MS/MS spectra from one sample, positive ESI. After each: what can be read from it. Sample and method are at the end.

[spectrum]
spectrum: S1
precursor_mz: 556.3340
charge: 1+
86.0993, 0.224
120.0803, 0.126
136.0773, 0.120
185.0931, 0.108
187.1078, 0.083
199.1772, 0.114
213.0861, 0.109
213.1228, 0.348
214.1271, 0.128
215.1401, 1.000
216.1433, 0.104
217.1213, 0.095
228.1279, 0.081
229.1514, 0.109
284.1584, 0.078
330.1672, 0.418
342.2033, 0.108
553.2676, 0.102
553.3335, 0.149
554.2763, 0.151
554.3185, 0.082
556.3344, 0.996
Fragments: 330.1672 C14H24N3O6+, 215.1401 C10H19N2O3+. Likely formula C26H45N5O8 ([M+H]+, ion C26H46N5O8+). Class: Polypeptides. Retention 2.9 min.
Chance of each structure for C26H45N5O8 [M+H]+: CCC(C)C(N)C(=O)NC(C(=O)NC(CC(=O)O)C(=O)N1CCCC1C(=O)NC(C(=O)O)C(C)C)C(C)CC (in silico), p=0.07 | CCC(C)C(NC(=O)C(N)CC(C)C)C(=O)NC(CC(=O)O)C(=O)N1CCCC1C(=O)NC(C(=O)O)C(C)C (in silico), p=0.04 | CC(C)CC(N)C(=O)NC(CC(C)C)C(=O)NC(CC(=O)O)C(=O)N1CCCC1C(=O)NC(C(=O)O)C(C)C (in silico), p=0.03 | something else, p=0.86

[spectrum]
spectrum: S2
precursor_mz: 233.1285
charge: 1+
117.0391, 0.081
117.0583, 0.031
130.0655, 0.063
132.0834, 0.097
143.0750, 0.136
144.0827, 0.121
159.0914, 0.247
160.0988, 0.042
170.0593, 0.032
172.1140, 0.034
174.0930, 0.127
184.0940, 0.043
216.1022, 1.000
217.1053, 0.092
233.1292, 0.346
Putatively Tryptophan ethyl ester (C13H16N2O2, [M+H]+): CCOC(=O)C(N)Cc1c[nH]c2ccccc12. Compound class: Carboxylic acids and derivatives. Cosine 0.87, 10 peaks. Retention 3.0 min.

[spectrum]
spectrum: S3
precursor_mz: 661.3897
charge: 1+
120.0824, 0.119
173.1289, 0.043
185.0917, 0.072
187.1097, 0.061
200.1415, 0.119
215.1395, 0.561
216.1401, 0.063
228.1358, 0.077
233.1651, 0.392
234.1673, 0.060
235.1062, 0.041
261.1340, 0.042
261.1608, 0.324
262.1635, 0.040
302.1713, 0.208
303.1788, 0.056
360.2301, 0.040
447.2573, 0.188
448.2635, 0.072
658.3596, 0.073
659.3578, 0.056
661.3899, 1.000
Main product ions: 302.1713 C13H24N3O5+, 261.1608 C15H21N2O2+, 233.1651 C14H21N2O+, 215.1395 C10H19N2O3+. Likely formula C33H52N6O8 ([M+H]+, ion C33H53N6O8+). Retention 3.5 min.
Chance of each structure for C33H52N6O8 [M+H]+: CC(C)CC(NC(=O)C(N)Cc1ccccc1)C(=O)NC(C(=O)NC(CO)C(=O)N1CCCC1C(=O)NC(C(=O)O)C(C)C)C(C)C (in silico), p=0.09 | CCC(C)C(NC(=O)C(N)Cc1ccccc1)C(=O)NC(C(=O)NC(CO)C(=O)N1CCCC1C(=O)NC(C(=O)O)C(C)C)C(C)C (in silico), p=0.05 | something else, p=0.86

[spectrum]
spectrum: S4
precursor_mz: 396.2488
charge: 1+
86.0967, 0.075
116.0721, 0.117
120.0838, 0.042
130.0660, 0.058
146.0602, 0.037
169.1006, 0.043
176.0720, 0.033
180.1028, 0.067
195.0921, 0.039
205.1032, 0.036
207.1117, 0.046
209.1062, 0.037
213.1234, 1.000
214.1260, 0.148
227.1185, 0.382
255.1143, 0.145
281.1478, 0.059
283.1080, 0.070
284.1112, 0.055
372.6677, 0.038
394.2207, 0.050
Likely formula C20H33N3O5 ([M+H]+, ion C20H34N3O5+). Class: Polypeptides. Retention 3.6 min.
Chance of each structure for C20H33N3O5 [M+H]+: CCCC(=O)NC(C(=O)N1CCCC1C(=O)N1CCCC1C(=O)O)C(C)CC (in silico), p=0.16 | something else, p=0.84

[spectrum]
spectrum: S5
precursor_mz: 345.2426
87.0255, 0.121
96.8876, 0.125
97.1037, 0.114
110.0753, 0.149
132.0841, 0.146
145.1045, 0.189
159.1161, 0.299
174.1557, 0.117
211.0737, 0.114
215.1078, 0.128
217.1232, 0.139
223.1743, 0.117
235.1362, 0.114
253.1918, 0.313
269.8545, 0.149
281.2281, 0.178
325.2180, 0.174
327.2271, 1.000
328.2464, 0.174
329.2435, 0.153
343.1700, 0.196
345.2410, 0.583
Unknown. Retention 4.5 min.

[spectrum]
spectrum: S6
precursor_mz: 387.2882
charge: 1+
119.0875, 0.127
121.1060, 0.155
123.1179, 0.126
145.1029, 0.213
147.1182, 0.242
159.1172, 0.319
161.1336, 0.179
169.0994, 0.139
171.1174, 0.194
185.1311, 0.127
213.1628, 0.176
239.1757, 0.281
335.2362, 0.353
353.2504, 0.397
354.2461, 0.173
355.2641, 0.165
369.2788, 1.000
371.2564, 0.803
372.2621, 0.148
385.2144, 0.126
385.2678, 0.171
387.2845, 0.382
The ion is C25H39O3+. Retention 6.2 min.

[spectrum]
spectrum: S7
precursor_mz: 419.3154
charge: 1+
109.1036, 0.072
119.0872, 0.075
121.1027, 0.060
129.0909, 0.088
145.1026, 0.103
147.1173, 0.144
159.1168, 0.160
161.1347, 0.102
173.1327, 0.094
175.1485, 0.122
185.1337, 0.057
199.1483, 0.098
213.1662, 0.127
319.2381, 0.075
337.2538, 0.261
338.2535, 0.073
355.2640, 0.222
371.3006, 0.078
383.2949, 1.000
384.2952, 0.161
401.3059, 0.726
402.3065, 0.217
Peaks explained: 401.3059 C26H41O3+, 383.2949 C26H39O2+. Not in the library, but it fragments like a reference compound (COC(=O)CCC(C)C1CCC2C3CC(=O)C4CC(O)CCC4(C)C3CCC12C) offset by +14.0157 = +CH2. Formula C26H42O4, [M+H]+. The scaffold is a hypothesis. Retention 6.6 min.

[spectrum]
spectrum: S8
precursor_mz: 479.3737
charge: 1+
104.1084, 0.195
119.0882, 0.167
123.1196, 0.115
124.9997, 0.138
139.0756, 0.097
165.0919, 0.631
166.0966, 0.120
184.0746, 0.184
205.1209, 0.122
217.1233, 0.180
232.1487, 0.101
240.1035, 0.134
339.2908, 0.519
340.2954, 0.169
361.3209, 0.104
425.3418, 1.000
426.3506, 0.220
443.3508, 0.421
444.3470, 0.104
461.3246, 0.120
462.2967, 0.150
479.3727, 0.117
Fragment formulas: 425.3418 C29H45O2+, 339.2908 C21H39O3+, 165.0919 C10H13O2+. The ion is C29H51O5+. Retention 7.9 min.

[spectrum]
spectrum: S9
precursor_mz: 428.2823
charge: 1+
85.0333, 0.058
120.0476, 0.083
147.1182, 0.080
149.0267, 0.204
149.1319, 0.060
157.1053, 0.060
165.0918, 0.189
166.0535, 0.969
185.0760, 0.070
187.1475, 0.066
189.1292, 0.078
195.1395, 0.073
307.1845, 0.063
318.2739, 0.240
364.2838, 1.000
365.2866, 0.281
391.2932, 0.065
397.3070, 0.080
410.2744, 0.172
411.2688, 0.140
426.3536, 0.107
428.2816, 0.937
Assigned ions: 364.2838 C22H38NO3+, 166.0535 C5H12NO3S+. Likely formula C23H41NO4S ([M+H]+, ion C23H42NO4S+). Class: Carboxylic acids and derivatives. Retention 7.9 min.

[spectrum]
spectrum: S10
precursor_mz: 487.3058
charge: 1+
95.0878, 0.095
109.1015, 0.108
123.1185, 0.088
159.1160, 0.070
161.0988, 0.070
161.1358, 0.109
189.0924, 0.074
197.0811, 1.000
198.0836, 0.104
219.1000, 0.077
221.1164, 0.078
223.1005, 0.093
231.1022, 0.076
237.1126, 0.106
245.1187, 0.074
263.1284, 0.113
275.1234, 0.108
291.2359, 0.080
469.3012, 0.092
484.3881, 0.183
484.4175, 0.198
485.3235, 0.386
The ion is C29H43O6+. Retention 9.7 min.

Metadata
Sample origin: Mus musculus
MS platform: maXis
Preparation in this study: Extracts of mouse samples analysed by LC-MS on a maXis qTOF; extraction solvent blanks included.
Run details: model: STAM; genotype: wild type
Dataset: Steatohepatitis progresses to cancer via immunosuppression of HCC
